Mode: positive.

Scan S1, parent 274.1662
abundant [> 20 %]: m/z 114.0556 [C5H8NO2+],142.0505 [C6H8NO3+],160.0613 [C6H10NO4+],274.1684 [C13H24NO5+ precursor]
less abundant [5–20 %]: m/z 86.0602 [C4H8NO+],87.0443 [C4H7O2+],112.0757 [C6H10NO+],156.0819 [C11H10N+],161.0654,169.0824
Interpretation: C13H24NO5+; most likely C13H23NO5 as [M+H]+. No structure assigned. Class: Carboxylic acids and derivatives. It comes off at 2.8 min.
Possible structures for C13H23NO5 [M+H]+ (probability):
- 0.21 CCCCCC(=O)CC(NCCCC(=O)O)C(=O)O (in silico)
- 0.79 something else

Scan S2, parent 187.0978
abundant [> 20 %]: m/z 95.0855 [C7H11+ loss of C2H4O4],123.0807 [C8H11O+ loss of CH2O2 + H2O],141.0919 [C8H13O2+ loss of CH2O2],151.0756 [C9H11O2+ loss of 2 H2O],169.0883 [C9H13O3+ loss of H2O],187.0988 [C9H15O4+ precursor]
less abundant [5–20 %]: m/z 79.0553 [C6H7+],81.0706 [C6H9+],105.0713 [C8H9+ loss of CH6O4],109.0647 [C7H9O+ loss of C2H6O3]
Interpretation: C9H15O4+; most likely C9H14O4 as [M+H]+. No structure assigned. It comes off at 2.8 min.

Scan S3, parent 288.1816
abundant [> 20 %]: m/z 82.0650 [C5H8N+],128.0710 [C6H10NO2+],174.0778 [C7H12NO4+]
less abundant [5–20 %]: m/z 110.0592 [C6H8NO+],146.0817 [C6H12NO3+],156.0668 [C7H10NO3+],172.0621 [C7H10NO4+],175.0829,242.1762 [C13H24NO3+ loss of CH2O2],288.1806 [C14H26NO5+ precursor]
Interpretation: C14H26NO5+; most likely C14H25NO5 as [M+H]+. No structure assigned. Class: Carboxylic acids and derivatives. It comes off at 2.8 min.

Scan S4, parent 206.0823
abundant [> 20 %]: m/z 115.0541 [C9H7+ loss of C2H5NO3],118.0658 [C8H8N+ loss of C3H4O3],130.0660 [C9H8N+ loss of C2H4O3],146.0593 [C9H8NO+ loss of C2H4O2],160.0767 [C10H10NO+ loss of CH2O2],170.0618 [C11H8NO+ loss of 2 H2O],173.0628,188.0705 [C11H10NO2+ loss of H2O],206.0822 [C11H12NO3+ precursor]
less abundant [5–20 %]: m/z 144.0813 [C10H10N+ loss of CH2O3]
Interpretation: C11H11NO3, [M+H]+: Indolelactic acid or an isomer (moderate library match). O=C(O)C(O)Cc1c[nH]c2ccccc12. Class: Indoles and derivatives. It comes off at 2.9 min.

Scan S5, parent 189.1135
abundant [> 20 %]: m/z 97.1018 [C7H13+ loss of C2H4O4],125.0974 [C8H13O+ loss of CH2O2 + H2O],171.1030 [C9H15O3+ loss of H2O],189.1130 [C9H17O4+ precursor]
less abundant [5–20 %]: m/z 83.0852 [C6H11+],107.0869 [C8H11+ loss of CH6O4],126.0993,135.0793,153.0920 [C9H13O2+ loss of 2 H2O],172.1055
Interpretation: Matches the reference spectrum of Azelaic acid. Formula C9H16O4, ion [M+H]+, structure O=C(O)CCCCCCCC(=O)O. In shorthand, FA 9:1;O2. (Fatty Acyls). It comes off at 3.0 min.

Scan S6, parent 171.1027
abundant [> 20 %]: m/z 83.0859 [C6H11+ loss of C3H4O3],97.1013 [C7H13+ loss of C2H2O3],107.0859 [C8H11+ loss of CH2O2 + H2O],125.0967 [C8H13O+ loss of CH2O2]
less abundant [5–20 %]: m/z 81.0700 [C6H9+ loss of C3H6O3],83.0508 [C5H7O+ loss of C4H8O2],98.1030,111.0815 [C7H11O+ loss of C2H4O2],135.0851,153.0929 [C9H13O2+ loss of H2O]
Interpretation: The ion is C9H15O3+. It comes off at 3.0 min.

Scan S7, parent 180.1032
abundant [> 20 %]: m/z 134.0971 [C9H12N+ loss of CH2O2],162.0948,180.1032 [C10H14NO2+ precursor]
less abundant [5–20 %]: m/z 99.0452 [C5H7O2+ loss of C5H7N],119.0759,138.0345
low abundance [≤ 5 %]: m/z 81.0307,121.0908,141.0378,142.0331
Interpretation: C10H14NO2+; most likely C10H13NO2 as [M+H]+. No structure assigned. It comes off at 3.2 min.
Possible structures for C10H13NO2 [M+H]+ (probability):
- 0.26 fusaric acid, CCCCc1ccc(C(=O)O)nc1
- 0.04 2-ethyl-7-hydroxy-6,7-dihydro-5H-indolizin-3-one, CCC1=CC2=CC(O)CCN2C1=O
- 0.70 something else

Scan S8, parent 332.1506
abundant [> 20 %]: m/z 149.0604 [C9H9O2+ (piece *CCOC(=O)c1ccccc1)],150.0631
less abundant [5–20 %]: m/z 105.0353 [C7H5O+ benzoyl],106.0383
low abundance [≤ 5 %]: m/z 85.0287,150.0189,165.0944,209.1174,277.2122,295.1949
Interpretation: [M+NH4]+ of C18H18O5: Diethylene glycol dibenzoate, O=C(OCCOCCOC(=O)c1ccccc1)c1ccccc1. Class: Benzene and substituted derivatives. It comes off at 3.3 min.
Possible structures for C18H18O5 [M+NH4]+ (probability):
- 0.91 Diethylene glycol dibenzoate, O=C(OCCOCCOC(=O)c1ccccc1)c1ccccc1
- 0.09 something else

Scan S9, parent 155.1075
abundant [> 20 %]: m/z 85.0299 [C4H5O2+ loss of C5H10],93.0662,95.0863 [C7H11+ loss of C2H4O2],99.0809 [C6H11O+ loss of C3H4O],109.1021 [C8H13+ loss of CH2O2],113.0599 [C6H9O2+ loss of C3H6],137.0978 [C9H13O+ loss of H2O],155.1072 [C9H15O2+ precursor]
less abundant [5–20 %]: m/z 119.0854 [C9H11+ loss of 2 H2O],127.1102
Interpretation: The ion is C9H15O2+. It comes off at 3.4 min.

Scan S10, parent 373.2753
abundant [> 20 %]: m/z 95.0841,107.0854 [C8H11+],145.1040,355.2655 [C24H35O2+ loss of H2O]
less abundant [5–20 %]: m/z 105.0705 [C8H9+],135.1169 [C10H15+],147.1172 [C11H15+],159.1211,356.2704,373.2778 [C24H37O3+ precursor]
Interpretation: The ion is C24H37O3+. Class: Steroids and steroid derivatives. It comes off at 3.4 min.

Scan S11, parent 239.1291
abundant [> 20 %]: m/z 105.0338 [C7H5O+],163.0764 [C10H11O2+ loss of C3H8O2]
less abundant [5–20 %]: m/z 106.0372,117.0917 [C6H13O2+],164.0800
low abundance [≤ 5 %]: m/z 123.0452
Interpretation: C13H19O4+; most likely C13H18O4 as [M+H]+. No structure assigned. Class: Benzene and substituted derivatives. It comes off at 3.6 min.

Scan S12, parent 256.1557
abundant [> 20 %]: m/z 105.0339 [C7H5O+],163.0766 [C10H11O2+ loss of C3H11NO2]
less abundant [5–20 %]: m/z 106.0384,117.0908 [C6H13O2+],164.0806,179.0024,197.0129,197.0826 [C10H13O4+ loss of C3H9N],215.0254,239.1306 [C13H19O4+ loss of NH3]
Interpretation: C13H22NO4+; most likely C13H18O4 as [M+NH4]+. No structure assigned. Class: Benzene and substituted derivatives. It comes off at 3.6 min.
Possible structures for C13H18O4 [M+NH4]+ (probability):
- 0.28 1-(2-hydroxypropoxy)propan-2-yl benzoate, CC(O)COCC(C)OC(=O)c1ccccc1
- 0.09 1-(1-hydroxypropan-2-yloxy)propan-2-yl benzoate, CC(CO)OCC(C)OC(=O)c1ccccc1
- 0.07 2-(2-hydroxypropoxy)propyl benzoate, CC(O)COC(C)COC(=O)c1ccccc1
- 0.03 2-(1-hydroxypropan-2-yloxy)propyl benzoate, CC(CO)OC(C)COC(=O)c1ccccc1
- 0.53 something else

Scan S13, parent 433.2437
abundant [> 20 %]: m/z 125.0965 [C8H13O+],189.1131 [C9H17O4+],227.1292 [C12H19O4+],245.1394 [C12H21O5+],397.2218 [C21H33O7+ loss of 2 H2O],415.2344 [C21H35O8+ loss of H2O]
less abundant [5–20 %]: m/z 97.1005 [C7H13+],171.1015 [C9H15O3+],228.1326,416.2380
Interpretation: Best ion formula, uncertain: C21H37O9+. It comes off at 3.6 min.

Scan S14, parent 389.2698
abundant [> 20 %]: m/z 130.0786,133.1030 [C10H13+],173.0914,197.1343 [C15H17+],271.1722 [C18H23O2+],335.2435,353.2466 [C24H33O2+ loss of 2 H2O],354.2487,371.2573 [C24H35O3+ loss of H2O],389.2753
Interpretation: The ion is C24H37O4+. Class: Steroids and steroid derivatives. It comes off at 3.7 min.
Possible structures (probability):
- 0.07 CC(CCC(=O)O)C1CCC2C3C(O)C(O)C4CC(O)CCC4(C)C3CC(O)C12C as [M+H-2H2O]+
- 0.05 3,12-Diketocholanic acid, CC(CCC(=O)O)C1CCC2C3CCC4CC(=O)CCC4(C)C3CC(=O)C12C as [M+H]+
- 0.05 9(11),(5beta)-Cholenic acid-3alpha-ol-12-one, CC(CCC(=O)O)C1CCC2C3CCC4CC(O)CCC4(C)C3=CC(=O)C12C as [M+H]+
- 0.83 something else

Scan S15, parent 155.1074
abundant [> 20 %]: m/z 109.1020 [C8H13+ loss of CH2O2],137.0971 [C9H13O+ loss of H2O]
less abundant [5–20 %]: m/z 81.0695 [C6H9+ loss of C3H6O2],95.0487 [C6H7O+ loss of C3H8O],95.0854 [C7H11+ loss of C2H4O2],99.0433 [C5H7O2+ loss of C4H8],110.1051,155.1064 [C9H15O2+ precursor]
low abundance [≤ 5 %]: m/z 81.0336,119.0834
Interpretation: The ion is C9H15O2+. It comes off at 3.8 min.

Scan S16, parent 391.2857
abundant [> 20 %]: m/z 355.2667 [C24H35O2+ loss of 2 H2O]
less abundant [5–20 %]: m/z 107.0858 [C8H11+],119.0856 [C9H11+],145.1018 [C11H13+],159.1162 [C12H15+],161.1335 [C12H17+],213.1684,337.2530 [C24H33O+ loss of 3 H2O],356.2642,373.2750 [C24H37O3+ loss of H2O]
Interpretation: The ion is C24H39O4+. Class: Steroids and steroid derivatives. It comes off at 3.9 min.

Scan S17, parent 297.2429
abundant [> 20 %]: m/z 79.0556 [C6H7+],81.0700 [C6H9+],93.0697 [C7H9+],95.0873 [C7H11+],121.0987,139.1112 [C9H15O+],261.2243 [C18H29O+ loss of 2 H2O],279.2347 [C18H31O2+ loss of H2O]
less abundant [5–20 %]: m/z 243.2184,262.2325
Interpretation: The ion is C18H33O3+. It comes off at 4.6 min.

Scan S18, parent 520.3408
abundant [> 20 %]: m/z 104.1080 [C5H14NO+],184.0749,502.3253,520.3428 [C26H51NO7P+ precursor]
less abundant [5–20 %]: m/z 79.0535 [C6H7+],125.0006 [C2H6O4P+],185.0822 [C9H13O4+],235.0023,258.1139 [C15H16NO3+],503.3315
Interpretation: Fragments are those of a lysophosphatidylcholine. Mass fits LPC 18:2, C26H50NO7P, as [M+H]+. It comes off at 5.0 min.

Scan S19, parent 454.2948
abundant [> 20 %]: m/z 313.2758 [C19H37O3+]
less abundant [5–20 %]: m/z 99.0824 [C6H11O+],109.1001,160.9853 [CH6O7P+],224.1558,231.2122 [C17H27+],282.2740,314.2742,318.1330,367.0128
Interpretation: [M+H]+ of LPE 16:0, C21H44NO7P (rule-based lipid annotation). It comes off at 5.1 min.

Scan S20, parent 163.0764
abundant [> 20 %]: m/z 105.0342 [C7H5O+ loss of C3H6O],163.0768 [C10H11O2+ precursor]
less abundant [5–20 %]: m/z 106.0381
low abundance [≤ 5 %]: m/z 119.0515
Interpretation: The ion is C10H11O2+. May be an in-source fragment. It comes off at 5.3 min.

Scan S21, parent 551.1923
abundant [> 20 %]: m/z 105.0346 [C7H5O+],149.0607 [C9H9O2+]
less abundant [5–20 %]: m/z 150.0645,193.0888
low abundance [≤ 5 %]: m/z 351.1529
Interpretation: The ion is C30H31O10+. Class: Benzene and substituted derivatives. It comes off at 5.4 min.

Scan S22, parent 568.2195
abundant [> 20 %]: m/z 105.0338 [C7H5O+],149.0602 [C9H9O2+],193.0868 [C11H13O3+]
less abundant [5–20 %]: m/z 150.0651
low abundance [≤ 5 %]: m/z 81.0322,155.1067,177.1095,194.0868,233.0809 [C13H13O4+],328.0866
Interpretation: C30H34NO10+; most likely C30H30O10 as [M+NH4]+. No structure assigned. It comes off at 5.4 min.
Possible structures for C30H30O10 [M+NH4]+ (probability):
- 0.19 O=C(OCCOCCOC(=O)c1ccccc1C(=O)OCCOCCOC(=O)c1ccccc1)c1ccccc1 (in silico)
- 0.81 something else

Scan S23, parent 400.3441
abundant [> 20 %]: m/z 85.0286 [C4H5O2+],105.0343 [C7H5O+],163.0761 [C10H11O2+],271.1594,400.3429 [C23H46NO4+ precursor]
less abundant [5–20 %]: m/z 239.2337,341.2820
low abundance [≤ 5 %]: m/z 162.8573,165.0063,334.1911
Interpretation: The ion is C23H46NO4+. Class: Fatty Acyls. It comes off at 5.4 min.

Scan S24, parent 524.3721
abundant [> 20 %]: m/z 104.1072 [C5H14NO+],184.0744 [C5H15NO4P+],524.3717 [C26H55NO7P+ precursor]
less abundant [5–20 %]: m/z 86.0967 [C5H12N+],124.9999 [C2H6O4P+],185.0807,341.3047 [C21H41O3+],506.3621 [C26H53NO6P+ loss of H2O]
low abundance [≤ 5 %]: m/z 85.1008,177.1136
Interpretation: Level 3: LPC 18:0 | C26H54NO7P | [M+H]+. It comes off at 5.9 min.

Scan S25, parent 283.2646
abundant [> 20 %]: m/z 83.0856 [C6H11+],85.1014 [C6H13+],95.0861 [C7H11+],97.1016 [C7H13+],135.1172 [C10H15+],139.1127 [C9H15O+],149.1337 [C11H17+],163.1497,247.2440 [C18H31+ loss of 2 H2O],265.2556 [C18H33O+ loss of H2O]
Interpretation: The ion is C18H35O2+. May be an in-source fragment. It comes off at 5.9 min.

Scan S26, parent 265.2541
abundant [> 20 %]: m/z 83.0870 [C6H11+],95.0852 [C7H11+],97.1016 [C7H13+],109.1021 [C8H13+],121.1014 [C9H13+],135.1186 [C10H15+],149.1318 [C11H17+],247.2419 [C18H31+ loss of H2O],265.2520 [C18H33O+ precursor]
less abundant [5–20 %]: m/z 123.1135
Interpretation: The ion is C18H33O+. Class: Fatty Acyls. May be an in-source fragment. It comes off at 5.9 min.

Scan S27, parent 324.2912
abundant [> 20 %]: m/z 81.0705 [C6H9+],123.1173 [C9H15+],265.2534 [C18H33O+ loss of C2H5NO],324.2914 [C20H38NO2+ precursor]
less abundant [5–20 %]: m/z 83.0867 [C6H11+],95.0854 [C7H11+],107.0865 [C8H11+],263.2407,306.2882,307.2630 [C20H35O2+ loss of NH3]
Interpretation: The ion is C20H38NO2+. It comes off at 5.9 min.

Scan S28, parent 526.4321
abundant [> 20 %]: m/z 85.1015 [C6H13+],89.0601,133.0868,177.1122,327.2018 [C14H31O8+],509.4081 [C27H57O8+ loss of NH3],510.4106
less abundant [5–20 %]: m/z 99.1174 [C7H15+],221.1426,526.4335 [C27H60NO8+ precursor]
Interpretation: C27H60NO8+; most likely C27H56O8 as [M+NH4]+. No structure assigned. Class: Organooxygen compounds. It comes off at 6.0 min.
Possible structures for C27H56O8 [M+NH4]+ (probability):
- 0.19 CCCCCCCCCCCCCOCCOCCOCCOCCOCCOCCOCCO
- 0.10 CCCCCCCCCCCC(C)OCCOCCOCCOCCOCCOCCOCCO (in silico)
- 0.71 something else

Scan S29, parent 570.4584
abundant [> 20 %]: m/z 89.0596 [C4H9O2+],133.0871 [C6H13O3+],177.1136 [C8H17O4+],221.1410 [C10H21O5+],371.2304 [C16H35O9+],553.4310 [C29H61O9+ loss of NH3],554.4375,570.4605 [C29H64NO9+ precursor]
less abundant [5–20 %]: m/z 85.1010 [C6H13+],113.1311
Interpretation: C29H64NO9+; most likely C29H60O9 as [M+NH4]+. No structure assigned. Class: Organooxygen compounds. It comes off at 6.0 min.
Possible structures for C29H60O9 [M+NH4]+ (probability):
- 0.33 CCCCCCCCCCCCCOCCOCCOCCOCCOCCOCCOCCOCCO
- 0.07 CC(C)CCCCCCCCCCOCCOCCOCCOCCOCCOCCOCCOCCO
- 0.60 something else

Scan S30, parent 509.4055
abundant [> 20 %]: m/z 85.1010 [C6H13+],89.0599,133.0867,177.1134
less abundant [5–20 %]: m/z 97.1011 [C7H13+],99.1182 [C7H15+],127.1473 [C9H19+],134.0892,327.2026 [C14H31O8+],509.4078 [C27H57O8+ precursor]
Interpretation: C27H57O8+; most likely C27H56O8 as [M+H]+. No structure assigned. Class: Organooxygen compounds. It comes off at 6.1 min.
Possible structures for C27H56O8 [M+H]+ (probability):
- 0.13 CCCCCCCCCCCCCOCCOCCOCCOCCOCCOCCOCCO
- 0.09 CC(C)CCCCCCCCCCOCCOCCOCCOCCOCCOCCOCCO
- 0.78 something else

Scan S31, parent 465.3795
abundant [> 20 %]: m/z 85.1015 [C6H13+],89.0596,133.0862,177.1123,283.1753 [C12H27O7+]
less abundant [5–20 %]: m/z 99.1171 [C7H15+],113.1337 [C8H17+],144.0788,183.2129 [C13H27+],239.1528
Interpretation: C25H53O7+; most likely C25H52O7 as [M+H]+. No structure assigned. Class: Organooxygen compounds. It comes off at 6.1 min.
Possible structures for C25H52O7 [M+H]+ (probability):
- 0.30 CCCCCCCCCCCCCOCCOCCOCCOCCOCCOCCO
- 0.05 CC(C)CCCCCCCCCCOCCOCCOCCOCCOCCOCCO
- 0.65 something else

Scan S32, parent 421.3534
abundant [> 20 %]: m/z 85.1004 [C6H13+],89.0602,99.1179 [C7H15+],113.1329 [C8H17+],133.0871,177.1147,195.1253 [C8H19O5+],239.1543
less abundant [5–20 %]: m/z 127.1498 [C9H19+],421.3492
Interpretation: C23H49O6+; most likely C23H48O6 as [M+H]+. No structure assigned. Class: Organooxygen compounds. It comes off at 6.1 min.
Possible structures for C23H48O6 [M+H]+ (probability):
- 0.46 2-[2-[2-[2-(2-tridecoxyethoxy)ethoxy]ethoxy]ethoxy]ethanol, CCCCCCCCCCCCCOCCOCCOCCOCCOCCO
- 0.04 CC(C)CC(C)CC(C)CC(C)COCCOCCOCCOCCOCCO
- 0.03 CC(C)CC(C)CCCC(C)CCOCCOCCOCCOCCOCCO
- 0.47 something else

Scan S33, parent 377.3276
abundant [> 20 %]: m/z 85.1006 [C6H13+],89.0598,99.1167 [C7H15+],107.0700 [C4H11O3+],133.0863,195.1245 [C8H19O5+],377.3319 [C21H45O5+ precursor]
less abundant [5–20 %]: m/z 111.1171 [C8H15+],113.1327 [C8H17+],177.1104
Interpretation: C21H45O5+; most likely C21H44O5 as [M+H]+. No structure assigned. Class: Organooxygen compounds. It comes off at 6.1 min.
Possible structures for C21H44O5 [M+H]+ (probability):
- 0.43 2-[2-[2-(2-tridecoxyethoxy)ethoxy]ethoxy]ethanol, CCCCCCCCCCCCCOCCOCCOCCOCCO
- 0.05 2-[2-[2-[2-(11-methyldodecoxy)ethoxy]ethoxy]ethoxy]ethanol, CC(C)CCCCCCCCCCOCCOCCOCCOCCO
- 0.52 something else

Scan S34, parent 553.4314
abundant [> 20 %]: m/z 85.1019 [C6H13+],89.0598 [C4H9O2+],133.0867 [C6H13O3+],177.1132 [C8H17O4+]
less abundant [5–20 %]: m/z 87.0441 [C4H7O2+],99.1160 [C7H15+],113.1331 [C8H17+],127.1485 [C9H19+],183.2142,371.2211
Interpretation: C29H61O9+; most likely C29H60O9 as [M+H]+. No structure assigned. Class: Organooxygen compounds. It comes off at 6.2 min.
Possible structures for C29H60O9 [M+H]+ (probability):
- 0.36 CCCCCCCCCCCCCOCCOCCOCCOCCOCCOCCOCCOCCO
- 0.05 CC(C)CCCCCCCCCCOCCOCCOCCOCCOCCOCCOCCOCCO
- 0.59 something else

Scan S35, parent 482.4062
abundant [> 20 %]: m/z 85.0998,89.0594,99.1179 [C7H15+],133.0861,177.1152,283.1764 [C12H27O7+],465.3798 [C25H53O7+ loss of NH3]
less abundant [5–20 %]: m/z 90.0640,113.1312,221.1377
Interpretation: The ion is C25H56NO7+. Class: Organooxygen compounds. It comes off at 6.2 min.

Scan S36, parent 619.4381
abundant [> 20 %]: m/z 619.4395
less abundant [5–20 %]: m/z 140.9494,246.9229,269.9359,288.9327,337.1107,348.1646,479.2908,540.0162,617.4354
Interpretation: No confident match or formula. It comes off at 6.5 min.

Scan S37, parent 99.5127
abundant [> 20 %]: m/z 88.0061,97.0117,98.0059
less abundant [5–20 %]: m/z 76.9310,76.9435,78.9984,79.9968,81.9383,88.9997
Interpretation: Unassigned. It comes off at 7.4 min.

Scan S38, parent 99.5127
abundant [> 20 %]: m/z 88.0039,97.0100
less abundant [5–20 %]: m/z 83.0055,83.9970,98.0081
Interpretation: Not annotated. It comes off at 7.4 min.

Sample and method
Organism or sample type: Homo sapiens
Acquired on: maXis
Preparation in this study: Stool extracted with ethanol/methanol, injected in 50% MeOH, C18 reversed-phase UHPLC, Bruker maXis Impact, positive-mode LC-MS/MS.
Material: stool
Extract: ethanol extraction
Recent antibiotic use: <1 week
Data set: CMI - UVA Fecal Metabolomics 10.11.2018
Repository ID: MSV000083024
